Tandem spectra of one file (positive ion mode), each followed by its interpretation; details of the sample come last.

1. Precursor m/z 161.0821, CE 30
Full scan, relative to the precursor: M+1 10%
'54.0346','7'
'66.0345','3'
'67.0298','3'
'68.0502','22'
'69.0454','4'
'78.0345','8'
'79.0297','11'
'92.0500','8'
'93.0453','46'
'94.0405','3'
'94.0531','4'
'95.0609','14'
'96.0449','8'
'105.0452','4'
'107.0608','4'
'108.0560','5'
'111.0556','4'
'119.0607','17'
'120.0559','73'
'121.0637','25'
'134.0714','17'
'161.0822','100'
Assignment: The ion is C8H9N4+. Estimated probability 1.00. Retention 1425 s.
Annotated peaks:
- 161.0822 = C8H9N4+ precursor
- 134.0714 = C7H8N3+
- 121.0637 = C6H7N3+•
- 120.0559 = C6H6N3+
- 119.0607 = C7H7N2+
- 108.0560 = C5H6N3+
- 107.0608 = C6H7N2+
- 105.0452 = C6H5N2+
- 95.0609 = C5H7N2+
- 93.0453 = C5H5N2+
- 92.0500 = C6H6N+
- 79.0297 = C4H3N2+
- 78.0345 = C5H4N+
- 69.0454 = C3H5N2+
- 68.0502 = C4H6N+
- 67.0298 = C3H3N2+
- 66.0345 = C4H4N+
- 54.0346 = C3H4N+

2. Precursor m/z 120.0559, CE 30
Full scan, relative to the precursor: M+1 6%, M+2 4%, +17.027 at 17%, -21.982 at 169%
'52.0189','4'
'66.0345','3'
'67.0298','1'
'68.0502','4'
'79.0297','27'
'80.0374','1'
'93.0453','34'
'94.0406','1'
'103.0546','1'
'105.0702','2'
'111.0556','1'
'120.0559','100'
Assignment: The ion is C6H6N3+. Estimated probability 1.00. Retention 1426 s.
Annotated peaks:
- 120.0559 = C6H6N3+ precursor
- 93.0453 = C5H5N2+
- 79.0297 = C4H3N2+
- 66.0345 = C4H4N+
- 52.0189 = C3H2N+

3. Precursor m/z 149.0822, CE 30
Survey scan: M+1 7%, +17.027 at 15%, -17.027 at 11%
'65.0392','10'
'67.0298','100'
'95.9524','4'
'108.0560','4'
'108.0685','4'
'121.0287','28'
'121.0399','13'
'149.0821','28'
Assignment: The ion is C7H9N4+. Estimated probability 0.98. Retention 1426 s.
Chance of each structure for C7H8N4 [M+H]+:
- (2,6-dimethylpyrimidin-4-yl)cyanamide, Cc1cc(NC#N)nc(C)n1 (40%)
- 5,7-dimethyl-[1,2,4]triazolo[1,5-a]pyrimidine, Cc1cc(C)n2ncnc2n1 (8%)
- (4,6-Dimethylpyrimidin-2-yl)cyanamide, Cc1cc(C)nc(NC#N)n1 (6%)
- none of these (46%)
Annotated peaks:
- 149.0821 = C7H9N4+ precursor
- 67.0298 = C3H3N2+
- 65.0392 = C5H5+

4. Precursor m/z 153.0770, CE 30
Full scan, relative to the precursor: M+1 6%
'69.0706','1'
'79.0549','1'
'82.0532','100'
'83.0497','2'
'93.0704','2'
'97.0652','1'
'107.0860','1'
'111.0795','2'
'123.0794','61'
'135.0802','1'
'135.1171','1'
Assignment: C6H9N4O+; most likely C6H8N4O as [M+H]+. No structure assigned. Estimated probability 0.83. Retention 1426 s.
Chance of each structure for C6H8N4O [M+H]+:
- 2-methyl-5-(nitrosomethyl)pyrimidin-4-amine, Cc1ncc(CN=O)c(N)n1 (8%)
- N-(2,6-dimethylpyrimidin-4-yl)nitrous amide, Cc1cc(NN=O)nc(C)n1 (4%)
- none of these (88%)

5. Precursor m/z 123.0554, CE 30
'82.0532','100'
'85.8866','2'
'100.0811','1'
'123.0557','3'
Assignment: The ion is C6H7N2O+. Estimated probability 0.91. Retention 1427 s.

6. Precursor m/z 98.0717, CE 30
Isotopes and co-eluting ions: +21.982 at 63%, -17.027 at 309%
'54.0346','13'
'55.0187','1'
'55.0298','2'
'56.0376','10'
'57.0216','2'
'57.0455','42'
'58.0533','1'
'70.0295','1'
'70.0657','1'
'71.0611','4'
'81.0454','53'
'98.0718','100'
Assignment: The ion is C4H8N3+. Estimated probability 1.00. Retention 1427 s.
Annotated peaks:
- 98.0718 = C4H8N3+ precursor
- 81.0454 = C4H5N2+
- 71.0611 = C3H7N2+
- 57.0455 = C2H5N2+
- 54.0346 = C3H4N+

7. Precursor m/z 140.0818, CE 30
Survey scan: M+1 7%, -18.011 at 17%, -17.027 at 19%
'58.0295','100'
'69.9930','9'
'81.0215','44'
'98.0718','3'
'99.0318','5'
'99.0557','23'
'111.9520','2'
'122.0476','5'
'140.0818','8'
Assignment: The ion is C6H10N3O+. Estimated probability 0.99. Retention 1427 s.
Chance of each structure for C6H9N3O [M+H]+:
- 2-methoxy-4,6-dimethyl-1,3,5-triazine, COc1nc(C)nc(C)n1 (11%)
- none of these (89%)
Annotated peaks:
- 140.0818 = C6H10N3O+ precursor
- 99.0557 = C4H7N2O+
- 81.0215 = C4H3NO+•
- 58.0295 = C2H4NO+

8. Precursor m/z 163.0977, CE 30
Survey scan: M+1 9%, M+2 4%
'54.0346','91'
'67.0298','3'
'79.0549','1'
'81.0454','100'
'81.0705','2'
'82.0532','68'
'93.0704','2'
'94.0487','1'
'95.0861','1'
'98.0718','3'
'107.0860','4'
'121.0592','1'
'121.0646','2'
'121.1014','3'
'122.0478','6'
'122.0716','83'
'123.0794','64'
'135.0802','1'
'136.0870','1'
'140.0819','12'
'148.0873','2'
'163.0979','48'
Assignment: The ion is C8H11N4+. Estimated probability 1.00. Retention 1428 s.
Annotated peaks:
- 163.0979 = C8H11N4+ precursor
- 123.0794 = C6H9N3+•
- 122.0716 = C6H8N3+
- 81.0454 = C4H5N2+
- 54.0346 = C3H4N+

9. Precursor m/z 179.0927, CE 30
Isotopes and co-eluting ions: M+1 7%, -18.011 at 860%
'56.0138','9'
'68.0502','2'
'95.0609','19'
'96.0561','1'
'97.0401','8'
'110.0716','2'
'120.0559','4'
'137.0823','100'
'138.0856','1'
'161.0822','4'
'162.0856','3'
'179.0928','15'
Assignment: The ion is C8H11N4O+. Estimated probability 1.00. Retention 1428 s.
Annotated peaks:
- 179.0928 = C8H11N4O+ precursor
- 137.0823 = C6H9N4+
- 97.0401 = C4H5N2O+
- 95.0609 = C5H7N2+
- 56.0138 = C2H2NO+

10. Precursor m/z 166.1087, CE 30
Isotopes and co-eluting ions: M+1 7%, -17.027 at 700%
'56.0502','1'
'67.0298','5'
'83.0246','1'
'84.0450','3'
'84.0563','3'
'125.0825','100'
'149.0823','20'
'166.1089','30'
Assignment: The ion is C7H12N5+. Estimated probability 1.00. Retention 1428 s.
Annotated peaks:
- 166.1089 = C7H12N5+ precursor
- 149.0823 = C7H9N4+
- 125.0825 = C5H9N4+
- 67.0298 = C3H3N2+

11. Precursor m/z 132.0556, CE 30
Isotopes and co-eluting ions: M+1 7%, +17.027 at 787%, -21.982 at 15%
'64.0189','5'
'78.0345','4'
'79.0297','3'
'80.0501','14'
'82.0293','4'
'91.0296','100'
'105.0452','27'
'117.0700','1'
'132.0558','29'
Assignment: The ion is C7H6N3+. Estimated probability 1.00. Retention 1428 s.
Annotated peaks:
- 132.0558 = C7H6N3+ precursor
- 105.0452 = C6H5N2+
- 91.0296 = C5H3N2+
- 78.0345 = C5H4N+
- 64.0189 = C4H2N+

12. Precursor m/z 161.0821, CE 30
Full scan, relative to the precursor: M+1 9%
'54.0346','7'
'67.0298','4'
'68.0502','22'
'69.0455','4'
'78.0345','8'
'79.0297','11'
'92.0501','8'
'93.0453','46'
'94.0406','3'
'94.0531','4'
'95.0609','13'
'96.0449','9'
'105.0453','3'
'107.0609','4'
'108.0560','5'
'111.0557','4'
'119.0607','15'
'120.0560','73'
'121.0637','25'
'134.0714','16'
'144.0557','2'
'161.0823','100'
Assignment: The ion is C8H9N4+. Estimated probability 1.00. Retention 1429 s.
Annotated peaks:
- 161.0823 = C8H9N4+ precursor
- 134.0714 = C7H8N3+
- 121.0637 = C6H7N3+•
- 120.0560 = C6H6N3+
- 119.0607 = C7H7N2+
- 108.0560 = C5H6N3+
- 107.0609 = C6H7N2+
- 105.0453 = C6H5N2+
- 95.0609 = C5H7N2+
- 93.0453 = C5H5N2+
- 92.0501 = C6H6N+
- 79.0297 = C4H3N2+
- 78.0345 = C5H4N+
- 69.0455 = C3H5N2+
- 68.0502 = C4H6N+
- 67.0298 = C3H3N2+
- 54.0346 = C3H4N+

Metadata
Species: Mus musculus
MS platform: Thermo Q Exactive HF-X Orbitrap
Method: HILIC positive mode
Material: Liver
Treatment: fasting 18 h
Extract: acetonitrile/methanol/water 4/4/2
Genotype: hepatic Pptc7 knockout
Sample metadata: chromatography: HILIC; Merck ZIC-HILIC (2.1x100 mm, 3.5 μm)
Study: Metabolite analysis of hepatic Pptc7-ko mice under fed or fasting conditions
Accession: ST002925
